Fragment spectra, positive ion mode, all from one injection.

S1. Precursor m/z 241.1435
67.055[52] <C5H7+ (loss of C8H14O4)>
69.071[40] <C5H9+ (loss of C8H12O4)>
79.055[52] <C6H7+ (loss of C7H14O4)>
81.071[175] <C6H9+ (loss of C7H12O4)>
83.086[41] <C6H11+ (loss of C7H10O4)>
93.070[246] <C7H9+ (loss of C6H12O4)>
95.086[257] <C7H11+ (loss of C6H10O4)>
98.976[210]
107.086[214] <C8H11+ (loss of C5H10O4)>
116.973[86]
116.986[124]
121.102[127] <C9H13+ (loss of C4H8O4)>
135.117[488] <C10H15+ (loss of C3H6O4)>
145.101[243] <C11H13+ (loss of C2H8O4)>
163.112[634] <C11H15O+ (loss of C2H6O3)>
175.986[104]
181.123[132] <C11H17O2+ (loss of C2H4O2)>
227.128[999] <C12H19O4+ (loss of CH2)>
Result: C13H21O4+; most likely C13H20O4 as [M+H]+. No structure assigned. Estimated probability 0.97. Energy setting: 27.5.

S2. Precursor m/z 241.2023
69.071[192] <C5H9+ (loss of C7H16N4O)>
72.045[25] <C3H6NO+ (loss of C9H19N3)>
72.082[38] <C4H10N+ (loss of C8H15N3O)>
113.108[291] <C6H13N2+ (loss of C6H12N2O)>
114.092[600] <C6H12NO+ (loss of C6H13N3)>
115.087[107] <C5H11N2O+ (loss of C7H14N2)>
131.118[117] <C6H15N2O+ (loss of C6H10N2)>
156.113[413] <C7H14N3O+ (loss of C5H11N)>
173.140[373] <C7H17N4O+ (loss of C5H8)>
199.181[26] <C11H23N2O+ (loss of CH2N2)>
241.202[999] <C12H25N4O+ (precursor)>
Result: C12H25N4O+; most likely C12H24N4O as [M+H]+. No structure assigned. Class: Carboxylic acids and derivatives. Estimated probability 0.98. Energy setting: 27.5.
Possible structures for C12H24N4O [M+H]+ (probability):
CC(=O)NCCCCNC(N)=NCC=C(C)C: 0.29
CC(=O)NCCCCN(CC=C(C)C)C(=N)N: 0.24
not listed: 0.47

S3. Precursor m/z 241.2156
67.055[106] <C5H7+ (loss of C10H22O2)>
69.071[159] <C5H9+ (loss of C10H20O2)>
81.071[290] <C6H9+ (loss of C9H20O2)>
83.086[103] <C6H11+ (loss of C9H18O2)>
85.066[999] <C5H9O+ (loss of C10H20O)>
93.071[78] <C7H9+ (loss of C8H20O2)>
95.086[524] <C7H11+ (loss of C8H18O2)>
99.081[146] <C6H11O+ (loss of C9H18O)>
107.086[103] <C8H11+ (loss of C7H18O2)>
109.102[406] <C8H13+ (loss of C7H16O2)>
121.102[108] <C9H13+ (loss of C6H16O2)>
123.117[407] <C9H15+ (loss of C6H14O2)>
135.117[102]
141.128[78] <C9H17O+ (loss of C6H12O)>
149.133[111]
205.195[93] <C15H25+ (loss of 2 H2O)>
223.206[74] <C15H27O+ (loss of H2O)>
241.216[154] <C15H29O2+ (precursor)>
Result: The ion is C15H29O2+. Estimated probability 0.99. Energy setting: 27.5.

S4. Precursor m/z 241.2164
67.055[128] <C5H7+ (loss of C10H22O2)>
69.071[198] <C5H9+ (loss of C10H20O2)>
71.050[198] <C4H7O+ (loss of C11H22O)>
81.071[357] <C6H9+ (loss of C9H20O2)>
83.086[136] <C6H11+ (loss of C9H18O2)>
85.066[999] <C5H9O+ (loss of C10H20O)>
95.086[554] <C7H11+ (loss of C8H18O2)>
99.081[142] <C6H11O+ (loss of C9H18O)>
107.086[146] <C8H11+ (loss of C7H18O2)>
109.102[445] <C8H13+ (loss of C7H16O2)>
121.102[129] <C9H13+ (loss of C6H16O2)>
123.117[477] <C9H15+ (loss of C6H14O2)>
135.117[129]
141.128[118] <C9H17O+ (loss of C6H12O)>
149.133[141]
205.195[113] <C15H25+ (loss of 2 H2O)>
223.206[158] <C15H27O+ (loss of H2O)>
241.216[318] <C15H29O2+ (precursor)>
Result: The ion is C15H29O2+. Estimated probability 0.99. Energy setting: 27.5.

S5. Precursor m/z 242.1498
69.071[24] <C5H9+ (loss of C6H11N3O3)>
84.056[532] <C3H6N3+ (loss of C8H14O3)>
85.064[23]
95.086[31] <C7H11+ (loss of C4H9N3O3)>
96.056[21]
110.072[77] <C5H8N3+ (loss of C6H12O3)>
122.071[31] <C6H8N3+ (loss of C5H12O3)>
140.082[39] <C6H10N3O+ (loss of C5H10O2)>
167.118[183] <C9H15N2O+ (loss of C2H5NO2)>
178.133[51] <C10H16N3+ (loss of CH2O2 + H2O)>
196.076[20]
196.145[283] <C10H18N3O+ (loss of CH2O2)>
224.139[37] <C11H18N3O2+ (loss of H2O)>
242.150[999] <C11H20N3O3+ (precursor)>
Result: C11H20N3O3+; most likely C11H19N3O3 as [M+H]+. No structure assigned. Estimated probability 0.93. Energy setting: 27.5.

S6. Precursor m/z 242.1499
84.056[999] <C3H6N3+ (loss of C8H14O3)>
85.064[30]
95.086[51] <C7H11+ (loss of C4H9N3O3)>
110.072[54] <C5H8N3+ (loss of C6H12O3)>
178.134[120] <C10H16N3+ (loss of CH2O2 + H2O)>
224.139[912] <C11H18N3O2+ (loss of H2O)>
242.150[255] <C11H20N3O3+ (precursor)>
Result: C11H20N3O3+; most likely C11H19N3O3 as [M+H]+. No structure assigned. Estimated probability 0.96. Energy setting: 27.5.
Possible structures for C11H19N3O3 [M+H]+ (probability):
CC(=CCCC(C(=O)O)C1CNC(=N)N1)CO: 0.43
not listed: 0.57

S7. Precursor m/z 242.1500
60.056[34]
72.056[97]
84.056[364] <C3H6N3+ (loss of C8H14O3)>
85.064[25] <C5H9O+ (loss of C6H11N3O2)>
95.086[46] <C7H11+ (loss of C4H9N3O3)>
98.035[14]
100.051[25] <C3H6N3O+ (loss of C8H14O2)>
107.086[13]
110.072[63] <C5H8N3+ (loss of C6H12O3)>
140.082[39] <C6H10N3O+ (loss of C5H10O2)>
147.081[36] <C10H11O+ (loss of CH9N3O2)>
164.107[14]
167.118[113] <C9H15N2O+ (loss of C2H5NO2)>
178.134[40] <C10H16N3+ (loss of CH2O2 + H2O)>
182.118[24] <C10H16NO2+ (loss of CH4N2O)>
196.145[195] <C10H18N3O+ (loss of CH2O2)>
224.139[98] <C11H18N3O2+ (loss of H2O)>
242.150[999] <C11H20N3O3+ (precursor)>
Result: C11H20N3O3+; most likely C11H19N3O3 as [M+H]+. No structure assigned. Estimated probability 0.91. Energy setting: 27.5.

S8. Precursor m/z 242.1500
84.056[992] <C3H6N3+ (loss of C8H14O3)>
85.064[50] <C5H9O+ (loss of C6H11N3O2)>
95.086[61] <C7H11+ (loss of C4H9N3O3)>
96.056[22]
110.072[57] <C5H8N3+ (loss of C6H12O3)>
178.134[118] <C10H16N3+ (loss of CH2O2 + H2O)>
180.150[23]
206.129[26]
224.139[999] <C11H18N3O2+ (loss of H2O)>
242.150[168] <C11H20N3O3+ (precursor)>
Result: C11H20N3O3+; most likely C11H19N3O3 as [M+H]+. No structure assigned. Estimated probability 0.96. Energy setting: 27.5.
Possible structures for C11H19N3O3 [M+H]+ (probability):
CC(=CCCC(C(=O)O)C1CNC(=N)N1)CO: 0.43
not listed: 0.57

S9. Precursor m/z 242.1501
78.038[34]
84.056[789] <C3H6N3+ (loss of C8H14O3)>
85.064[44]
95.086[53] <C7H11+ (loss of C4H9N3O3)>
110.072[58] <C5H8N3+ (loss of C6H12O3)>
123.044[132] <C7H7O2+ (loss of C4H13N3O)>
165.054[53]
178.134[106] <C10H16N3+ (loss of CH2O2 + H2O)>
180.149[23]
206.129[27]
224.139[999] <C11H18N3O2+ (loss of H2O)>
242.150[170] <C11H20N3O3+ (precursor)>
Result: C11H20N3O3+; most likely C11H19N3O3 as [M+H]+. No structure assigned. Estimated probability 0.95. Energy setting: 27.5.
Possible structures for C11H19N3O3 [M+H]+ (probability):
CC(=CCCC(C(=O)O)C1CNC(=N)N1)CO: 0.43
not listed: 0.57

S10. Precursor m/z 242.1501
84.056[999] <C3H6N3+ (loss of C8H14O3)>
85.064[21]
95.086[31]
110.072[31]
178.134[43] <C10H16N3+ (loss of CH2O2 + H2O)>
224.139[370] <C11H18N3O2+ (loss of H2O)>
242.150[402] <C11H20N3O3+ (precursor)>
Result: C11H20N3O3+; most likely C11H19N3O3 as [M+H]+. No structure assigned. Estimated probability 0.96. Energy setting: 27.5.
Possible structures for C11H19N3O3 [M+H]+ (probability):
CC(=CCCC(C(=O)O)C1CNC(=N)N1)CO: 0.43
not listed: 0.57

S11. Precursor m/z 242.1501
60.057[86]
84.056[999] <C3H6N3+ (loss of C8H14O3)>
224.139[188] <C11H18N3O2+ (loss of H2O)>
242.150[901] <C11H20N3O3+ (precursor)>
Result: C11H20N3O3+; most likely C11H19N3O3 as [M+H]+. No structure assigned. Estimated probability 0.92. Energy setting: 27.5.
Possible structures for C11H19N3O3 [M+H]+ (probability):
CC(=CCCC(C(=O)O)C1CNC(=N)N1)CO: 0.14
not listed: 0.86

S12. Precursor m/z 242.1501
60.057[999]
67.055[85] <C5H7+ (loss of C6H13N3O3)>
81.071[22]
84.056[207] <C3H6N3+ (loss of C8H14O3)>
91.055[42] <C7H7+ (loss of C4H13N3O3)>
93.071[36]
95.050[24]
95.086[27]
109.102[189] <C8H13+ (loss of C3H7N3O3)>
119.086[106] <C9H11+ (loss of C2H9N3O3)>
137.096[66] <C9H13O+ (loss of C2H7N3O2)>
147.081[170] <C10H11O+ (loss of CH9N3O2)>
164.108[34]
165.090[30]
182.118[54] <C10H16NO2+ (loss of CH4N2O)>
206.128[25]
224.139[679] <C11H18N3O2+ (loss of H2O)>
242.150[914] <C11H20N3O3+ (precursor)>
Result: C11H20N3O3+; most likely C11H19N3O3 as [M+H]+. No structure assigned. Estimated probability 0.80. Energy setting: 27.5.
Possible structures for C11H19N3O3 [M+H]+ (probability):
CC1CC(C)C2(N=C(N)NC(=O)C2O)C(O)C1: 0.14
2-amino-5-(2-hydroxyethyl)-5-pentyl-1H-pyrimidine-4,6-dione, CCCCCC1(CCO)C(=O)N=C(N)NC1=O: 0.10
CC(C)CCC1(CCO)C(=O)N=C(N)NC1=O: 0.09
not listed: 0.67

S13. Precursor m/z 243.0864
61.029[116] <C2H5O2+ (loss of C9H10O4)>
91.055[119] <C7H7+ (loss of C4H8O6)>
95.050[96] <C6H7O+ (loss of C5H8O5)>
109.065[132] <C7H9O+ (loss of C4H6O5)>
123.044[202] <C7H7O2+ (loss of C4H8O4)>
133.029[132] <C8H5O2+ (loss of C3H10O4)>
137.060[280] <C8H9O2+ (loss of C3H6O4)>
140.047[942] <C7H8O3+•>
155.070[999] <C8H11O3+ (loss of C3H4O3)>
165.055[245] <C9H9O3+ (loss of C2H6O3)>
179.070[126] <C10H11O3+ (loss of CH2O2 + H2O)>
180.042[175] <C9H8O4+•>
181.049[881] <C9H9O4+ (loss of C2H6O2)>
193.050[289] <C10H9O4+ (loss of CH6O2)>
195.065[173] <C10H11O4+ (loss of CH4O2)>
207.065[287] <C11H11O4+ (loss of 2 H2O)>
225.076[223] <C11H13O5+ (loss of H2O)>
243.086[162] <C11H15O6+ (precursor)>
Result: C11H15O6+; most likely C11H14O6 as [M+H]+. No structure assigned. Class: Organooxygen compounds. Estimated probability 0.99. Energy setting: 27.5.
Possible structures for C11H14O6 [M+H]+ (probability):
2,3-dihydroxy-1-(4-hydroxy-3,5-dimethoxyphenyl)propan-1-one, COc1cc(C(=O)C(O)CO)cc(OC)c1O: 0.48
methyl 2-hydroxy-2-(4-hydroxy-3,5-dimethoxyphenyl)acetate, COC(=O)C(O)c1cc(OC)c(O)c(OC)c1: 0.04
not listed: 0.48

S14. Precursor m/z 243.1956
55.055[385] <C4H7+ (loss of C10H20O3)>
67.055[516] <C5H7+ (loss of C9H20O3)>
69.071[729] <C5H9+ (loss of C9H18O3)>
81.071[817] <C6H9+ (loss of C8H18O3)>
83.086[612] <C6H11+ (loss of C8H16O3)>
91.055[229] <C7H7+ (loss of C7H20O3)>
93.070[230] <C7H9+ (loss of C7H18O3)>
95.086[999] <C7H11+ (loss of C7H16O3)>
97.102[632] <C7H13+ (loss of C7H14O3)>
107.086[330] <C8H11+ (loss of C6H16O3)>
109.102[878] <C8H13+ (loss of C6H14O3)>
119.086[466] <C9H11+ (loss of C5H16O3)>
121.102[278] <C9H13+ (loss of C5H14O3)>
123.117[415] <C9H15+ (loss of C5H12O3)>
133.101[604] <C10H13+ (loss of C4H14O3)>
147.117[481] <C11H15+ (loss of C3H12O3)>
189.164[807] <C14H21+ (loss of 3 H2O)>
207.174[325] <C14H23O+ (loss of 2 H2O)>
Result: The ion is C14H27O3+. Estimated probability 1.00. Energy setting: 27.5.

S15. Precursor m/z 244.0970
79.055[84] <C6H7+ (loss of C8H7NO3)>
96.045[640] <C5H6NO+ (loss of C9H8O2)>
103.055[659] <C8H7+ (loss of C6H7NO3)>
105.070[31] <C8H9+ (loss of C6H5NO3)>
107.050[376] <C7H7O+ (loss of C7H7NO2)>
131.049[578] <C9H7O+ (loss of C5H7NO2)>
149.060[62] <C9H9O2+ (loss of C5H5NO)>
244.097[999] <C14H14NO3+ (precursor)>
Result: The ion is C14H14NO3+. Class: Phenylpropanoic acids. Estimated probability 0.94. Energy setting: 27.5.
Possible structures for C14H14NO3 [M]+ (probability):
2-(3-hydroxypyridin-1-ium-1-yl)-3-phenylpropanoate, O=C(O)C(Cc1ccccc1)[n+]1cccc(O)c1: 0.30
not listed: 0.70

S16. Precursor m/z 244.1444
69.071[63] <C5H9+ (loss of C9H9N3O)>
72.081[34]
84.045[79] <C4H6NO+ (loss of C10H12N2)>
97.076[40] <C5H9N2+ (loss of C9H9NO)>
102.056[59]
103.055[65] <C8H7+ (loss of C6H11N3O)>
114.103[990] <C5H12N3+ (loss of C9H6O)>
115.087[31]
130.050[165]
131.049[434] <C9H7O+ (loss of C5H11N3)>
148.060[78]
201.139[999] <C13H17N2+ (loss of HNCO)>
202.123[51] <C13H16NO+ (loss of CH2N2)>
244.144[549] <C14H18N3O+ (precursor)>
Result: Ion formula probably C14H18N3O+. Estimated probability 0.80. Energy setting: 27.5.

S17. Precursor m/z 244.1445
83.086[33]
98.061[23]
103.055[50] <C8H7+ (loss of C6H11N3O)>
114.103[520] <C5H12N3+ (loss of C9H6O)>
115.087[65] <C5H11N2O+ (loss of C9H7N)>
130.065[24]
131.049[478] <C9H7O+ (loss of C5H11N3)>
201.139[999] <C13H17N2+ (loss of HNCO)>
202.123[29]
244.145[539] <C14H18N3O+ (precursor)>
Result: Ion formula probably C14H18N3O+. Estimated probability 0.80. Energy setting: 27.5.

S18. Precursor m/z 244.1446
72.081[23]
86.097[21]
98.060[23]
103.055[43] <C8H7+ (loss of C6H11N3O)>
114.103[488] <C5H12N3+ (loss of C9H6O)>
115.087[73] <C5H11N2O+ (loss of C9H7N)>
130.065[26]
131.049[439] <C9H7O+ (loss of C5H11N3)>
201.139[999] <C13H17N2+ (loss of HNCO)>
202.123[37]
244.144[553] <C14H18N3O+ (precursor)>
Result: Ion formula probably C14H18N3O+. Estimated probability 0.80. Energy setting: 27.5.

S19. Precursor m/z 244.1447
98.060[26]
103.055[46] <C8H7+ (loss of C6H11N3O)>
114.103[551] <C5H12N3+ (loss of C9H6O)>
115.087[70] <C5H11N2O+ (loss of C9H7N)>
131.049[490] <C9H7O+ (loss of C5H11N3)>
201.139[999] <C13H17N2+ (loss of HNCO)>
202.122[43] <C13H16NO+ (loss of CH2N2)>
244.144[619] <C14H18N3O+ (precursor)>
Result: Ion formula probably C14H18N3O+. Estimated probability 0.80. Energy setting: 27.5.

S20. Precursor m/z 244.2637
57.071[35] <C4H9+ (loss of C11H25NO)>
58.066[73] <C3H8N+ (loss of C12H26O)>
71.086[15] <C5H11+ (loss of C10H23NO)>
72.082[20] <C4H10N+ (loss of C11H24O)>
76.077[72] <C3H10NO+ (loss of C12H24)>
85.102[5] <C6H13+ (loss of C9H21NO)>
179.978[5]
226.253[31] <C15H32N+ (loss of H2O)>
244.264[999] <C15H34NO+ (precursor)>
Result: C15H34NO+; most likely C15H33NO as [M+H]+. No structure assigned. Class: Organonitrogen compounds. Estimated probability 0.94. Energy setting: 27.5.
Possible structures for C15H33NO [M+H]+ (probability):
2-[dodecyl(methyl)amino]ethanol, CCCCCCCCCCCCN(C)CCO: 0.17
not listed: 0.83

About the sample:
Species named by the depositors: Selaginella moellendorffii
Mass spectrometer: Q Exactive
Title: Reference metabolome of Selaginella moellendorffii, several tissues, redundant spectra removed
